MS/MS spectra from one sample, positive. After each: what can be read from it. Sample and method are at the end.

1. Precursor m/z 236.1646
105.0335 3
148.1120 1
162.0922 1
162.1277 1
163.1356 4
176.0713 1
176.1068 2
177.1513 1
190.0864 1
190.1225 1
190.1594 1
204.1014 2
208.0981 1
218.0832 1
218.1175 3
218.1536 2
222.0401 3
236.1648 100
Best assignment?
Composition C14H22NO2+; not identified further. Eluted at 3.3 min.
Annotated peaks: 105.0335: C7H5O+; 148.1120: C10H14N+ (C4H8O2 lost); 162.0922: C10H12NO+ (C4H10O lost); 162.1277: C11H16N+ (C3H6O2 lost); 163.1356: C11H17N+•; 176.1068: C11H14NO+ (C3H8O lost); 177.1513: C12H19N+•; 190.1225: C12H16NO+ (C2H6O lost); 190.1594: C13H20N+ (CH2O2 lost); 218.1536: C14H20NO+ (H2O lost); 236.1648: C14H22NO2+ precursor

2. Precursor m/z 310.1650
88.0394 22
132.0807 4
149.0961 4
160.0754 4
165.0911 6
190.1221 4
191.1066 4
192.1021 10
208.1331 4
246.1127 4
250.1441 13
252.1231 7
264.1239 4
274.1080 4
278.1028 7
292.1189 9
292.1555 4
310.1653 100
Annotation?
Composition C16H24NO5+; not identified further. Eluted at 3.3 min.
Annotated peaks: 88.0394: C3H6NO2+; 132.0807: C9H10N+; 149.0961: C10H13O+; 160.0754: C10H10NO+; 165.0911: C10H13O2+; 190.1221: C12H16NO+; 191.1066: C12H15O2+; 192.1021: C11H14NO2+; 208.1331: C12H18NO2+; 246.1127: C14H16NO3+ (C2H8O2 lost); 250.1441: C14H20NO3+ (C2H4O2 lost); 252.1231: C13H18NO4+ (C3H6O lost); 264.1239: C14H18NO4+ (C2H6O lost); 310.1653: C16H24NO5+ precursor

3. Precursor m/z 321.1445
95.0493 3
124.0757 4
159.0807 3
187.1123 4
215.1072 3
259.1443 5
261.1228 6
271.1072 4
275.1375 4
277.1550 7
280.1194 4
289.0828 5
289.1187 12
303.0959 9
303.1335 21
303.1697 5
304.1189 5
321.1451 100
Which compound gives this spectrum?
Composition C16H21N2O5+; not identified further. Eluted at 3.3 min.
Annotated peaks: 95.0493: C6H7O+; 124.0757: C7H10NO+; 159.0807: C11H11O+; 187.1123: C13H15O+; 215.1072: C14H15O2+; 259.1443: C15H19N2O2+ (CH2O3 lost); 261.1228: C14H17N2O3+ (C2H4O2 lost); 271.1072: C15H15N2O3+ (CH6O2 lost); 277.1550: C15H21N2O3+ (CO2 lost); 289.1187: C15H17N2O4+ (CH4O lost); 303.1335: C16H19N2O4+ (H2O lost); 304.1189: C16H18NO5+ (NH3 lost); 321.1451: C16H21N2O5+ precursor

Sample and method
Source given for the study: environmental samples
Mass spectrometer: Q Exactive
Extract: solid phase extraction (PPL), methanol
Material: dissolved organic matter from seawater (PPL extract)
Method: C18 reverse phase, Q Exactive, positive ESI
Study: Lab ETNP 2017 and 2018
Accession: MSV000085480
